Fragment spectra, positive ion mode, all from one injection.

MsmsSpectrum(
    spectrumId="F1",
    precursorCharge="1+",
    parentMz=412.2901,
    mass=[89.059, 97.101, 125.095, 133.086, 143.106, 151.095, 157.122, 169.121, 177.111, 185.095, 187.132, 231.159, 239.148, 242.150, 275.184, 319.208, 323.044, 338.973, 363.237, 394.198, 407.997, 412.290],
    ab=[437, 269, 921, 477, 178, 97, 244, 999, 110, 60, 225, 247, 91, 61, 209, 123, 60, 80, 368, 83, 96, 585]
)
Ion C19H42NO8+, likely [M+NH4]+ of C19H38O8; structure open. Likely class: Fatty Acyls. Retention time: 6.7 min.
Peaks: 89.059 C4H9O2+ | 97.101 C7H13+ | 125.095 C8H13O+ | 133.086 C6H13O3+ | 143.106 C8H15O2+ | 151.095 C6H15O4+ | 157.122 C9H17O2+ | 169.121 C10H17O2+ | 177.111 C8H17O4+ | 185.095 C13H13O+ | 187.132 C10H19O3+ | 239.148 C10H23O6+ (C9H19NO2 lost) | 363.237 C18H35O7+ (CH7NO lost) | 412.290 C19H42NO8+ precursor

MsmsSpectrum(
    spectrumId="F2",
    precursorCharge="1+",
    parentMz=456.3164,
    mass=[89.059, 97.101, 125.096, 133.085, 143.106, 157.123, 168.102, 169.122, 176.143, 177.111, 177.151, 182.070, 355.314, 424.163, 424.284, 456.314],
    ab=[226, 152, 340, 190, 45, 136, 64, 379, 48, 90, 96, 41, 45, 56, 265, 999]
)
Ion C21H46NO9+, likely [M+NH4]+ of C21H42O9; structure open. Retention time: 6.8 min.
Peaks: 89.059 C4H9O2+ | 97.101 C7H13+ | 125.096 C8H13O+ | 133.085 C6H13O3+ | 143.106 C8H15O2+ | 157.123 C9H17O2+ | 169.122 C10H17O2+ | 176.143 C12H18N+ | 177.111 C8H17O4+ | 456.314 C21H46NO9+ precursor

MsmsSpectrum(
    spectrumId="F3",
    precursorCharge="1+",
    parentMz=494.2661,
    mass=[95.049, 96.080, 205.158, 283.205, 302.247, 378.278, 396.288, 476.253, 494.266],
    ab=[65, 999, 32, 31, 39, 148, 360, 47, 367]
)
Level 4: C26H40NO6P | [M+H]+. Retention time: 6.8 min.
Peaks: 95.049 C6H7O+ | 96.080 C6H10N+ | 396.288 C26H38NO2+ (H3PO4 lost) | 476.253 C26H39NO5P+ (H2O lost) | 494.266 C26H41NO6P+ precursor

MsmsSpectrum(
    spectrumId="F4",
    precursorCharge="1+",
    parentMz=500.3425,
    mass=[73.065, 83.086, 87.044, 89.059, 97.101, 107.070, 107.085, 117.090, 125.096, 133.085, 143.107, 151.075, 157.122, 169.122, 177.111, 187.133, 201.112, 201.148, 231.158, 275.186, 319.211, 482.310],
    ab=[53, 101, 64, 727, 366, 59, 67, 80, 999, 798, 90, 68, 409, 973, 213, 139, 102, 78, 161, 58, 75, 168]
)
Ion C23H50NO10+, likely [M+NH4]+ of C23H46O10; structure open. Likely class: Fatty Acyls. Retention time: 6.9 min.
Ranked candidates for C23H46O10 [M+NH4]+: 0.15 COC(=O)CCCCCCCOCCOCCOCCOCCOCCOCCOCCO (in silico) | 0.85 none of these
Peaks: 73.065 C4H9O+ | 83.086 C6H11+ | 87.044 C4H7O2+ | 89.059 C4H9O2+ | 97.101 C7H13+ | 107.070 C4H11O3+ | 107.085 C8H11+ | 117.090 C6H13O2+ | 125.096 C8H13O+ | 133.085 C6H13O3+ | 143.107 C8H15O2+ | 151.075 C9H11O2+ | 157.122 C9H17O2+ | 169.122 C10H17O2+ | 177.111 C8H17O4+ | 187.133 C10H19O3+ | 201.112 C10H17O4+ | 201.148 C11H21O3+ | 231.158 C12H23O4+

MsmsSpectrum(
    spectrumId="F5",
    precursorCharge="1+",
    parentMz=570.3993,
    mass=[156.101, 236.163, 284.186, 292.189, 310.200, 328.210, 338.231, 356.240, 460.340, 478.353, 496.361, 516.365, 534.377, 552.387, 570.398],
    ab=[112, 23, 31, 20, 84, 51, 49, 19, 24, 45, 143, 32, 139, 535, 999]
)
Ion C31H56NO8+, likely [M+H]+ of C31H55NO8; structure open. Retention time: 6.9 min.
Peaks: 156.101 C8H14NO2+ | 236.163 C14H22NO2+ | 310.200 C17H28NO4+ | 328.210 C17H30NO5+ | 338.231 C19H32NO4+ | 460.340 C28H46NO4+ (C3H10O4 lost) | 496.361 C28H50NO6+ (C3H6O2 lost) | 516.365 C31H50NO5+ (3 H2O lost) | 534.377 C31H52NO6+ (2 H2O lost) | 552.387 C31H54NO7+ (H2O lost) | 570.398 C31H56NO8+ precursor

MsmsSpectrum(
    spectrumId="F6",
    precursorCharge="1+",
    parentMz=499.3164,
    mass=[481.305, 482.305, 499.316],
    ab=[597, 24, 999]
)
Ion C29H43N2O5+, likely [M+H]+ of C29H42N2O5; structure open. Retention time: 7.1 min.
Peaks: 481.305 C29H41N2O4+ (H2O lost) | 499.316 C29H43N2O5+ precursor

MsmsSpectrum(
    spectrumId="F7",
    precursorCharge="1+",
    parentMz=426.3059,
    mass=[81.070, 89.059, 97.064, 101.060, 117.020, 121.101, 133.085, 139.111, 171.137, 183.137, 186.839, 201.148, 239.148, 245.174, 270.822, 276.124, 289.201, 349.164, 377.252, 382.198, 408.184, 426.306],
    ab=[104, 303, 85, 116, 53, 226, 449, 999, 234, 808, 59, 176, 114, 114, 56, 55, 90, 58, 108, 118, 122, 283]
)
Ion C20H44NO8+, likely [M+NH4]+ of C20H40O8; structure open. Retention time: 7.4 min.
Ranked candidates for C20H40O8 [M+NH4]+: 0.13 COC(=O)CCCCCCCCOCCOCCOCCOCCOCCO (in silico) | 0.87 none of these
Peaks: 81.070 C6H9+ | 89.059 C4H9O2+ | 97.064 C6H9O+ | 101.060 C5H9O2+ | 121.101 C9H13+ | 133.085 C6H13O3+ | 139.111 C9H15O+ | 171.137 C10H19O2+ | 183.137 C11H19O2+ | 201.148 C11H21O3+ | 239.148 C10H23O6+ (C10H21NO2 lost) | 377.252 C19H37O7+ (CH7NO lost) | 426.306 C20H44NO8+ precursor

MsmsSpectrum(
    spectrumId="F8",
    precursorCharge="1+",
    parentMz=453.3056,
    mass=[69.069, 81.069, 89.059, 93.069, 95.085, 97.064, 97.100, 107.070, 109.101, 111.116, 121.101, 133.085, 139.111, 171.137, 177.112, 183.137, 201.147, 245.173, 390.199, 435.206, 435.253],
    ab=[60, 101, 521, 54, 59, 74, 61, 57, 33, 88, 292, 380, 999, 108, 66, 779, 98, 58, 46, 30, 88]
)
Ion C22H45O9+, likely [M+H]+ of C22H44O9; structure open. Retention time: 7.4 min.
Peaks: 69.069 C5H9+ | 81.069 C6H9+ | 89.059 C4H9O2+ | 93.069 C7H9+ | 95.085 C7H11+ | 97.064 C6H9O+ | 97.100 C7H13+ | 107.070 C4H11O3+ | 111.116 C8H15+ | 121.101 C9H13+ | 133.085 C6H13O3+ | 139.111 C9H15O+ | 171.137 C10H19O2+ | 177.112 C8H17O4+ | 183.137 C11H19O2+ | 201.147 C11H21O3+ | 245.173 C13H25O4+

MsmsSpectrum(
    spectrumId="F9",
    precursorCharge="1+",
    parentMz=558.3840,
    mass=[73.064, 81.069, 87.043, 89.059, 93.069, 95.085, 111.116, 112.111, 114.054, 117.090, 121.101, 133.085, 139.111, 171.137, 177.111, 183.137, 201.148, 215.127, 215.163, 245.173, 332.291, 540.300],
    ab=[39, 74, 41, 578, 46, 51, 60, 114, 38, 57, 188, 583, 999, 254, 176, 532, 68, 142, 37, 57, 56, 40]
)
Ion C26H56NO11+, likely [M+NH4]+ of C26H52O11; structure open. Likely class: Fatty Acyls. Retention time: 7.5 min.
Ranked candidates for C26H52O11 [M+NH4]+: 0.14 COC(=O)CCCCCCCCOCCOCCOCCOCCOCCOCCOCCOCCO (in silico) | 0.86 none of these
Peaks: 81.069 C6H9+ | 87.043 C4H7O2+ | 89.059 C4H9O2+ | 93.069 C7H9+ | 95.085 C7H11+ | 111.116 C8H15+ | 117.090 C6H13O2+ | 121.101 C9H13+ | 133.085 C6H13O3+ | 139.111 C9H15O+ | 171.137 C10H19O2+ | 177.111 C8H17O4+ | 183.137 C11H19O2+ | 201.148 C11H21O3+ | 215.127 C11H19O4+ | 245.173 C13H25O4+

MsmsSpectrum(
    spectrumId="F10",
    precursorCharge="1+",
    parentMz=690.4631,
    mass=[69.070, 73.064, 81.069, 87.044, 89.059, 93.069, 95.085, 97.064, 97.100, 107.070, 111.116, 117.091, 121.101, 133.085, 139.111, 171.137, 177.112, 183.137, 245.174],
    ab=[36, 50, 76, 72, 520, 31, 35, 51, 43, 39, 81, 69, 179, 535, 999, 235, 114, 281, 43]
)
Ion C32H68NO14+, likely [M+NH4]+ of C32H64O14; structure open. Likely class: Fatty Acyls. Retention time: 7.7 min.
Peaks: 73.064 C4H9O+ | 81.069 C6H9+ | 87.044 C4H7O2+ | 89.059 C4H9O2+ | 97.064 C6H9O+ | 97.100 C7H13+ | 111.116 C8H15+ | 117.091 C6H13O2+ | 121.101 C9H13+ | 133.085 C6H13O3+ | 139.111 C9H15O+ | 171.137 C10H19O2+ | 177.112 C8H17O4+ | 183.137 C11H19O2+ | 245.174 C13H25O4+

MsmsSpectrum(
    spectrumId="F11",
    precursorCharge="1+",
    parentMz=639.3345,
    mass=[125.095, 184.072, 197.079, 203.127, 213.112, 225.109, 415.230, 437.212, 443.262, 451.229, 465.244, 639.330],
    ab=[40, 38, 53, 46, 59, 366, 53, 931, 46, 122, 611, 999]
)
Ion C31H52NaO12+, likely [M+Na]+ of C31H52O12; structure open. Retention time: 9.6 min.
Peaks: 125.095 C8H13O+ | 203.127 C10H19O4+ | 213.112 C11H17O4+ | 225.109 C10H18NaO4+ | 415.230 C21H35O8+ | 437.212 C21H34NaO8+ | 443.262 C23H39O8+ (C8H13NaO4 lost) | 465.244 C23H38NaO8+ (C8H14O4 lost) | 639.330 C31H52NaO12+ precursor

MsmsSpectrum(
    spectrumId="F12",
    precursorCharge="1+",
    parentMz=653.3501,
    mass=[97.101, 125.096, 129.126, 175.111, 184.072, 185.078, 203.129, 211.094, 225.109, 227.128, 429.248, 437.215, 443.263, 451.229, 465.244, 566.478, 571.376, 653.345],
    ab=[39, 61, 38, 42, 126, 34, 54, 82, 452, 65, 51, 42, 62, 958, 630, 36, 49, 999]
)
Ion C32H54NaO12+, likely [M+Na]+ of C32H54O12; structure open. Retention time: 9.7 min.
Peaks: 97.101 C7H13+ | 125.096 C8H13O+ | 129.126 C8H17O+ | 175.111 C12H15O+ | 184.072 C9H12O4+• | 225.109 C10H18NaO4+ | 227.128 C12H19O4+ | 437.215 C23H33O8+ | 451.229 C22H36NaO8+ | 465.244 C23H38NaO8+ (C9H16O4 lost) | 653.345 C32H54NaO12+ precursor

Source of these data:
Source given for the study: environmental samples
Instrument: LTQ Orbitrap Elite
Preparation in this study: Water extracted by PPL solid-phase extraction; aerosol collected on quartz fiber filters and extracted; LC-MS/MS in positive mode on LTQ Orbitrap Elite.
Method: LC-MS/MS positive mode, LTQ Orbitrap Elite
Extract: PPL solid-phase extraction
Latitude and longitude as deposited: 32.87 N, 117.26 W
Material: seawater or river water
Setting: pier ocean water
Data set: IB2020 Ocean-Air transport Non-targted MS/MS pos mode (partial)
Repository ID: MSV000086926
